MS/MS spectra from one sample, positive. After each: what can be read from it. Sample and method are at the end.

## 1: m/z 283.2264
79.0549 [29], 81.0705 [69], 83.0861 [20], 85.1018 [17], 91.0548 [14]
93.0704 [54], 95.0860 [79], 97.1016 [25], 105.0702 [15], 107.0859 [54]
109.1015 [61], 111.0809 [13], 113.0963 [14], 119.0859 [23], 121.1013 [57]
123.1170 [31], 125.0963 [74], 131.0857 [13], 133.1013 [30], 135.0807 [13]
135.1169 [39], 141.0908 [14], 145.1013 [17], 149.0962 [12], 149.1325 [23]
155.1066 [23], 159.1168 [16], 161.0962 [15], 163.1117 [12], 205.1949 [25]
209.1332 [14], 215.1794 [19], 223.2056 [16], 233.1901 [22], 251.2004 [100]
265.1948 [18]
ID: The ion is C17H31O3+. Elutes at 10.7 min.
Peak formulas, by exact mass: 79.0549 C6H7+ | 81.0705 C6H9+ | 83.0861 C6H11+ | 85.1018 C6H13+ (C11H18O3 lost) | 91.0548 C7H7+ (C10H24O3 lost) | 93.0704 C7H9+ (C10H22O3 lost) | 95.0860 C7H11+ (C10H20O3 lost) | 97.1016 C7H13+ (C10H18O3 lost) | 105.0702 C8H9+ (C9H22O3 lost) | 107.0859 C8H11+ (C9H20O3 lost) | 109.1015 C8H13+ (C9H18O3 lost) | 111.0809 C7H11O+ (C10H20O2 lost) | 113.0963 C7H13O+ (C10H18O2 lost) | 119.0859 C9H11+ (C8H20O3 lost) | 123.1170 C9H15+ (C8H16O3 lost) | 125.0963 C8H13O+ (C9H18O2 lost) | 135.1169 C10H15+ (C7H16O3 lost) | 141.0908 C8H13O2+ (C9H18O lost) | 149.0962 C10H13O+ (C7H18O2 lost) | 149.1325 C11H17+ (C6H14O3 lost) | 155.1066 C9H15O2+ (C8H16O lost) | 205.1949 C15H25+ (C2H6O3 lost) | 215.1794 C16H23+ (CH8O3 lost) | 223.2056 C15H27O+ (C2H4O2 lost) | 233.1901 C16H25O+ (CH6O2 lost) | 251.2004 C16H27O2+ (CH4O lost)

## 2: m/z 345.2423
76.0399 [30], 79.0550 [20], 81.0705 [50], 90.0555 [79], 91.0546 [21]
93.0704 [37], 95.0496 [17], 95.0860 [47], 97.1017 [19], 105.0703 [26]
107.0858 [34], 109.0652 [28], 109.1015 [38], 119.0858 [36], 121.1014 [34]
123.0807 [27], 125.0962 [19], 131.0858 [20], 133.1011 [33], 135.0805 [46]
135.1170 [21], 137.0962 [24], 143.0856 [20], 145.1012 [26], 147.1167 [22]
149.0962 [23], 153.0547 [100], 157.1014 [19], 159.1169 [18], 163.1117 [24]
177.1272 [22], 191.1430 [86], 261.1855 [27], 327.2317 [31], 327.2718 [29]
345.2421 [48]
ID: The ion is C22H33O3+. Elutes at 10.8 min.
Peak formulas, by exact mass: 79.0550 C6H7+ | 81.0705 C6H9+ | 91.0546 C7H7+ | 93.0704 C7H9+ | 95.0496 C6H7O+ | 95.0860 C7H11+ | 97.1017 C7H13+ | 105.0703 C8H9+ | 107.0858 C8H11+ | 109.0652 C7H9O+ | 109.1015 C8H13+ | 119.0858 C9H11+ | 123.0807 C8H11O+ | 125.0962 C8H13O+ | 135.1170 C10H15+ | 137.0962 C9H13O+ | 143.0856 C11H11+ | 147.1167 C11H15+ (C11H18O3 lost) | 149.0962 C10H13O+ (C12H20O2 lost) | 153.0547 C8H9O3+ (C14H24 lost) | 157.1014 C12H13+ (C10H20O3 lost) | 159.1169 C12H15+ (C10H18O3 lost) | 163.1117 C11H15O+ (C11H18O2 lost) | 177.1272 C12H17O+ (C10H16O2 lost) | 191.1430 C13H19O+ (C9H14O2 lost) | 261.1855 C17H25O2+ (C5H8O lost) | 327.2317 C22H31O2+ (H2O lost) | 345.2421 C22H33O3+ (precursor)

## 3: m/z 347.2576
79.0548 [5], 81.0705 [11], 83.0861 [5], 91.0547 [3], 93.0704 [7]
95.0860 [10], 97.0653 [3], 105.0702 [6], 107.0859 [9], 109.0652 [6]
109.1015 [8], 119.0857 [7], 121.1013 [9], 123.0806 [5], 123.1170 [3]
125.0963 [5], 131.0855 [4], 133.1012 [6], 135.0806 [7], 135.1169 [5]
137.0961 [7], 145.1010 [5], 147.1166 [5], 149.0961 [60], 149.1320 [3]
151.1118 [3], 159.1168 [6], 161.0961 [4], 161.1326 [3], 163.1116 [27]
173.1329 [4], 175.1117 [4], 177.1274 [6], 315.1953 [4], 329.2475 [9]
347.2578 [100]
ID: The ion is C22H35O3+. Elutes at 10.8 min.
Peak formulas, by exact mass: 79.0548 C6H7+ | 81.0705 C6H9+ | 83.0861 C6H11+ | 91.0547 C7H7+ | 93.0704 C7H9+ | 95.0860 C7H11+ | 97.0653 C6H9O+ | 105.0702 C8H9+ | 107.0859 C8H11+ | 109.0652 C7H9O+ | 109.1015 C8H13+ | 119.0857 C9H11+ | 123.0806 C8H11O+ | 123.1170 C9H15+ | 125.0963 C8H13O+ | 135.1169 C10H15+ | 137.0961 C9H13O+ | 147.1166 C11H15+ | 149.0961 C10H13O+ (C12H22O2 lost) | 149.1320 C11H17+ (C11H18O3 lost) | 151.1118 C10H15O+ (C12H20O2 lost) | 159.1168 C12H15+ (C10H20O3 lost) | 161.0961 C11H13O+ (C11H22O2 lost) | 161.1326 C12H17+ (C10H18O3 lost) | 163.1116 C11H15O+ (C11H20O2 lost) | 173.1329 C13H17+ (C9H18O3 lost) | 175.1117 C12H15O+ (C10H20O2 lost) | 177.1274 C12H17O+ (C10H18O2 lost) | 329.2475 C22H33O2+ (H2O lost) | 347.2578 C22H35O3+ (precursor)

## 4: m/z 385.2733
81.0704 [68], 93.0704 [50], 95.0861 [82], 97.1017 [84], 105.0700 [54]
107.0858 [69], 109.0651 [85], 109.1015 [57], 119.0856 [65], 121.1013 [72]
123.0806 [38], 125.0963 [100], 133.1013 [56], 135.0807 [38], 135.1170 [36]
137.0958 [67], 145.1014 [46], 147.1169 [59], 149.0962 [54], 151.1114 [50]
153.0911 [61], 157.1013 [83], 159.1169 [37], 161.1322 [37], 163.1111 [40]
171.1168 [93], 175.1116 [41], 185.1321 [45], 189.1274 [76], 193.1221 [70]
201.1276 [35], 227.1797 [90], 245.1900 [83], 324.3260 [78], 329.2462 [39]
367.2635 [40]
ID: The ion is C25H37O3+. Elutes at 10.9 min.
Peak formulas, by exact mass: 81.0704 C6H9+ | 93.0704 C7H9+ | 95.0861 C7H11+ | 97.1017 C7H13+ | 105.0700 C8H9+ | 107.0858 C8H11+ | 109.0651 C7H9O+ | 109.1015 C8H13+ | 119.0856 C9H11+ | 123.0806 C8H11O+ | 125.0963 C8H13O+ | 135.1170 C10H15+ | 137.0958 C9H13O+ | 147.1169 C11H15+ | 149.0962 C10H13O+ | 151.1114 C10H15O+ | 153.0911 C9H13O2+ | 157.1013 C12H13+ | 159.1169 C12H15+ | 161.1322 C12H17+ | 163.1111 C11H15O+ | 171.1168 C13H15+ | 175.1116 C12H15O+ | 185.1321 C14H17+ | 189.1274 C13H17O+ (C12H20O2 lost) | 193.1221 C12H17O2+ (C13H20O lost) | 201.1276 C14H17O+ (C11H20O2 lost) | 227.1797 C17H23+ (C8H14O3 lost) | 245.1900 C17H25O+ (C8H12O2 lost) | 367.2635 C25H35O2+ (H2O lost)

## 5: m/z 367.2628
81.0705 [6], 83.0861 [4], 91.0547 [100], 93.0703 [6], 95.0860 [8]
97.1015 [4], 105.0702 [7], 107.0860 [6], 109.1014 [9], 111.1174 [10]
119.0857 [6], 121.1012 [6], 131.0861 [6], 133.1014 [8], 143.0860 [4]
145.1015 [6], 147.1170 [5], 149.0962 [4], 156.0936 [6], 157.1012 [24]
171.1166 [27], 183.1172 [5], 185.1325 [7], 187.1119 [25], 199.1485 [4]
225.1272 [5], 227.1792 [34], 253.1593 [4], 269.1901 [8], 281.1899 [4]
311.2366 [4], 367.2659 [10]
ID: Ion formula probably C25H35O2+. Elutes at 10.9 min.
Peak formulas, by exact mass: 81.0705 C6H9+ | 83.0861 C6H11+ | 91.0547 C7H7+ | 93.0703 C7H9+ | 95.0860 C7H11+ | 97.1015 C7H13+ | 105.0702 C8H9+ | 107.0860 C8H11+ | 109.1014 C8H13+ | 111.1174 C8H15+ | 119.0857 C9H11+ | 143.0860 C11H11+ | 147.1170 C11H15+ | 149.0962 C10H13O+ | 157.1012 C12H13+ | 171.1166 C13H15+ (C12H20O2 lost) | 183.1172 C14H15+ (C11H20O2 lost) | 185.1325 C14H17+ (C11H18O2 lost) | 187.1119 C13H15O+ (C12H20O lost) | 199.1485 C15H19+ (C10H16O2 lost) | 225.1272 C16H17O+ (C9H18O lost) | 227.1792 C17H23+ (C8H12O2 lost) | 253.1593 C18H21O+ (C7H14O lost) | 269.1901 C19H25O+ (C6H10O lost) | 281.1899 C20H25O+ (C5H10O lost) | 311.2366 C22H31O+ (C3H4O lost) | 367.2659 C25H35O2+ (precursor)

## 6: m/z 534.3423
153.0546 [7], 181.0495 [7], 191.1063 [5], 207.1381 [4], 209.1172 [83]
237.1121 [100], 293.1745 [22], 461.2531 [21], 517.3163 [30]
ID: C30H48NO7+; most likely C30H44O7 as [M+NH4]+. No structure assigned. Elutes at 11.0 min.
Peak formulas, by exact mass: 153.0546 C8H9O3+ | 181.0495 C9H9O4+ | 191.1063 C12H15O2+ | 207.1381 C13H19O2+ | 209.1172 C12H17O3+ | 237.1121 C13H17O4+ | 293.1745 C17H25O4+ | 461.2531 C26H37O7+ (C4H11N lost) | 517.3163 C30H45O7+ (NH3 lost)

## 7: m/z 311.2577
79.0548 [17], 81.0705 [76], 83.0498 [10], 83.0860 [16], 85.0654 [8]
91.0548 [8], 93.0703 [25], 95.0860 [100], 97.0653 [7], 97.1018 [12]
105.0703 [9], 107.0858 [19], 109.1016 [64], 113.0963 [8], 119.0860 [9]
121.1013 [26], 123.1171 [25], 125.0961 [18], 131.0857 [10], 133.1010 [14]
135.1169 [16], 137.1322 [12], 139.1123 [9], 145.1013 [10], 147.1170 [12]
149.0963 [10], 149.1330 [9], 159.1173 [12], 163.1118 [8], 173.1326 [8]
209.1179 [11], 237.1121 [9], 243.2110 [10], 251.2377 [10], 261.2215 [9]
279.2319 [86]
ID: The ion is C19H35O3+. Elutes at 11.0 min.
Peak formulas, by exact mass: 79.0548 C6H7+ | 81.0705 C6H9+ | 83.0498 C5H7O+ | 83.0860 C6H11+ | 85.0654 C5H9O+ | 91.0548 C7H7+ | 93.0703 C7H9+ | 95.0860 C7H11+ | 97.0653 C6H9O+ | 97.1018 C7H13+ | 105.0703 C8H9+ | 107.0858 C8H11+ | 109.1016 C8H13+ | 113.0963 C7H13O+ (C12H22O2 lost) | 119.0860 C9H11+ (C10H24O3 lost) | 123.1171 C9H15+ (C10H20O3 lost) | 125.0961 C8H13O+ (C11H22O2 lost) | 135.1169 C10H15+ (C9H20O3 lost) | 137.1322 C10H17+ (C9H18O3 lost) | 139.1123 C9H15O+ (C10H20O2 lost) | 147.1170 C11H15+ (C8H20O3 lost) | 149.0963 C10H13O+ (C9H22O2 lost) | 149.1330 C11H17+ (C8H18O3 lost) | 159.1173 C12H15+ (C7H20O3 lost) | 163.1118 C11H15O+ (C8H20O2 lost) | 243.2110 C18H27+ (CH8O3 lost) | 251.2377 C17H31O+ (C2H4O2 lost) | 261.2215 C18H29O+ (CH6O2 lost) | 279.2319 C18H31O2+ (CH4O lost)

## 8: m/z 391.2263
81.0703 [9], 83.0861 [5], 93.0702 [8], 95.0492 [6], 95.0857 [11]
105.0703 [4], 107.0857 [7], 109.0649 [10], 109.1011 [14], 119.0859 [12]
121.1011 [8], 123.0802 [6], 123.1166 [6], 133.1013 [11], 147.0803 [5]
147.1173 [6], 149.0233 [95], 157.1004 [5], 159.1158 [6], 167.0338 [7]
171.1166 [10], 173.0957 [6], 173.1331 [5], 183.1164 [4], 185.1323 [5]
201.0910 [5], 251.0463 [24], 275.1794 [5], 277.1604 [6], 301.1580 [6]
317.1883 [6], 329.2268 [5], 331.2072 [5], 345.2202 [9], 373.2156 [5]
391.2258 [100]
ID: Ion formula probably C26H31O3+. Elutes at 11.1 min.
Peak formulas, by exact mass: 81.0703 C6H9+ | 83.0861 C6H11+ | 93.0702 C7H9+ | 95.0492 C6H7O+ | 95.0857 C7H11+ | 105.0703 C8H9+ | 107.0857 C8H11+ | 109.0649 C7H9O+ | 109.1011 C8H13+ | 119.0859 C9H11+ | 123.0802 C8H11O+ | 123.1166 C9H15+ | 147.0803 C10H11O+ | 147.1173 C11H15+ | 149.0233 C8H5O3+ | 157.1004 C12H13+ | 171.1166 C13H15+ | 173.0957 C12H13O+ | 173.1331 C13H17+ | 183.1164 C14H15+ | 185.1323 C14H17+ | 201.0910 C13H13O2+ (C13H18O lost) | 275.1794 C21H23+ (C5H8O3 lost) | 301.1580 C22H21O+ (C4H10O2 lost) | 329.2268 C25H29+ (CH2O3 lost) | 373.2156 C26H29O2+ (H2O lost) | 391.2258 C26H31O3+ (precursor)

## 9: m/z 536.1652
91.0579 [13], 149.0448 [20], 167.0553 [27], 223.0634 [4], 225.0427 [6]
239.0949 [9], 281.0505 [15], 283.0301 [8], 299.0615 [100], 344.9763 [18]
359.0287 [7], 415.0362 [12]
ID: Unassigned. Elutes at 11.5 min.

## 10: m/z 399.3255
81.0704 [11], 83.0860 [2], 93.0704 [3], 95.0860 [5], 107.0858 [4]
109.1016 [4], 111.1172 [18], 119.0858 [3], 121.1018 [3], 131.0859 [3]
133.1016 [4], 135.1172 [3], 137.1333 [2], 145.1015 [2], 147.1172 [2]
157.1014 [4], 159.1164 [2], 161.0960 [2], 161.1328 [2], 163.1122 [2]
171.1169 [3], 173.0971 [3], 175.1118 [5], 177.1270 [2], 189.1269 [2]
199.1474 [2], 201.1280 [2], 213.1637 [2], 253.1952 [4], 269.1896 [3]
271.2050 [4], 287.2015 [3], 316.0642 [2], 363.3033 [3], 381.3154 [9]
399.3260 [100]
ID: The ion is C27H43O2+. Elutes at 11.7 min.
Peak formulas, by exact mass: 81.0704 C6H9+ | 83.0860 C6H11+ | 93.0704 C7H9+ | 95.0860 C7H11+ | 107.0858 C8H11+ | 109.1016 C8H13+ | 111.1172 C8H15+ | 119.0858 C9H11+ | 135.1172 C10H15+ | 137.1333 C10H17+ | 147.1172 C11H15+ | 157.1014 C12H13+ | 159.1164 C12H15+ | 161.0960 C11H13O+ | 161.1328 C12H17+ | 163.1122 C11H15O+ | 171.1169 C13H15+ | 173.0971 C12H13O+ | 175.1118 C12H15O+ | 177.1270 C12H17O+ | 189.1269 C13H17O+ | 199.1474 C15H19+ | 201.1280 C14H17O+ (C13H26O lost) | 213.1637 C16H21+ (C11H22O2 lost) | 253.1952 C19H25+ (C8H18O2 lost) | 269.1896 C19H25O+ (C8H18O lost) | 271.2050 C19H27O+ (C8H16O lost) | 287.2015 C19H27O2+ (C8H16 lost) | 381.3154 C27H41O+ (H2O lost) | 399.3260 C27H43O2+ (precursor)

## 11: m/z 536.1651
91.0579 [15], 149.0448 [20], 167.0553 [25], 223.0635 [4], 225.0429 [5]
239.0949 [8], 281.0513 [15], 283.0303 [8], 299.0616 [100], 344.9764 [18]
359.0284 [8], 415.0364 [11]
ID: Not annotated. Elutes at 11.7 min.

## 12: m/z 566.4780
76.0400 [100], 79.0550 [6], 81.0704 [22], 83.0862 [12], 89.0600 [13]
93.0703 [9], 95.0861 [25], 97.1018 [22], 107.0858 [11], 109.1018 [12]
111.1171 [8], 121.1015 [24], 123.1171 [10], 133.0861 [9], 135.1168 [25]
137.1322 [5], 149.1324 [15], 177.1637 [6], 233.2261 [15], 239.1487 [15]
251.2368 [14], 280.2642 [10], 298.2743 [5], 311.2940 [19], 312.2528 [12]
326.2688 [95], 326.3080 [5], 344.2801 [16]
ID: C34H64NO5+; most likely C34H63NO5 as [M+H]+. No structure assigned. Class: Carboxylic acids and derivatives. Elutes at 11.8 min.
Structure candidates for C34H63NO5 [M+H]+, most likely first: CC(C)CCCCCCCC=CCCC(=O)OC(CCCCCCCCCCCC(C)C)CC(=O)NCC(=O)O 0.19 | CCCCCC=CCCCCCCCC(=O)OC(CCCCCCCC)CCCCCCCC(=O)NCC(=O)O 0.06 | other 0.75
Peak formulas, by exact mass: 76.0400 C2H6NO2+ | 79.0550 C6H7+ | 81.0704 C6H9+ | 83.0862 C6H11+ | 93.0703 C7H9+ | 95.0861 C7H11+ | 97.1018 C7H13+ | 107.0858 C8H11+ | 109.1018 C8H13+ | 111.1171 C8H15+ | 123.1171 C9H15+ | 135.1168 C10H15+ | 137.1322 C10H17+ | 149.1324 C11H17+ | 177.1637 C13H21+ | 233.2261 C17H29+ | 251.2368 C17H31O+ | 280.2642 C18H34NO+ | 298.2743 C18H36NO2+ | 311.2940 C20H39O2+ | 312.2528 C18H34NO3+ | 326.2688 C19H36NO3+ | 344.2801 C19H38NO4+

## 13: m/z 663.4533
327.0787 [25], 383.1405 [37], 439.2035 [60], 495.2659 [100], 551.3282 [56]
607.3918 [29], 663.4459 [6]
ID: [M+H]+, C42H63O4P, CC(C)(C)c1ccc(OP(=O)(Oc2ccc(C(C)(C)C)cc2C(C)(C)C)Oc2ccc(C(C)(C)C)cc2C(C)(C)C)c(C(C)(C)C)c1, Tris(2,4-di-tert-butylphenyl)phosphate [level 2]. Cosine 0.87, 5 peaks. Elutes at 12.1 min.
Peak formulas, by exact mass: 383.1405 C22H24O4P+ | 439.2035 C26H32O4P+ | 495.2659 C30H40O4P+ (C12H24 lost) | 551.3282 C34H48O4P+ (C8H16 lost) | 607.3918 C38H56O4P+ (C4H8 lost)

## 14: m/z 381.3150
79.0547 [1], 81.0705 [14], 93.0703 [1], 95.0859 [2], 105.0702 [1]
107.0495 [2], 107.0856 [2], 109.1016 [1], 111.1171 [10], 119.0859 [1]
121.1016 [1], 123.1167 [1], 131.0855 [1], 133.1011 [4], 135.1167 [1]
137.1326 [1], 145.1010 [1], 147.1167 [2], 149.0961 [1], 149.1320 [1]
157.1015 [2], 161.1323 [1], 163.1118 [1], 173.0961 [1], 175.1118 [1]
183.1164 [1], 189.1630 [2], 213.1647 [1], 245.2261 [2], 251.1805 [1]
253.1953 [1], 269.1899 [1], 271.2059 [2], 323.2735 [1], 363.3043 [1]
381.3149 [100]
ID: The ion is C27H41O+. Elutes at 13.0 min.
Peak formulas, by exact mass: 79.0547 C6H7+ | 81.0705 C6H9+ | 93.0703 C7H9+ | 95.0859 C7H11+ | 105.0702 C8H9+ | 107.0495 C7H7O+ | 107.0856 C8H11+ | 109.1016 C8H13+ | 111.1171 C8H15+ | 119.0859 C9H11+ | 123.1167 C9H15+ | 135.1167 C10H15+ | 137.1326 C10H17+ | 147.1167 C11H15+ | 149.0961 C10H13O+ | 149.1320 C11H17+ | 157.1015 C12H13+ | 161.1323 C12H17+ | 163.1118 C11H15O+ | 173.0961 C12H13O+ | 175.1118 C12H15O+ | 183.1164 C14H15+ (C13H26O lost) | 189.1630 C14H21+ (C13H20O lost) | 213.1647 C16H21+ (C11H20O lost) | 245.2261 C18H29+ (C9H12O lost) | 251.1805 C19H23+ (C8H18O lost) | 253.1953 C19H25+ (C8H16O lost) | 269.1899 C19H25O+ (C8H16 lost) | 271.2059 C19H27O+ (C8H14 lost) | 323.2735 C24H35+ (C3H6O lost) | 363.3043 C27H39+ (H2O lost) | 381.3149 C27H41O+ (precursor)

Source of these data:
Source given for the study: environmental samples
MS platform: Q Exactive
Method: IODA acquisition, positive mode
Material: seawater dissolved organic matter
Data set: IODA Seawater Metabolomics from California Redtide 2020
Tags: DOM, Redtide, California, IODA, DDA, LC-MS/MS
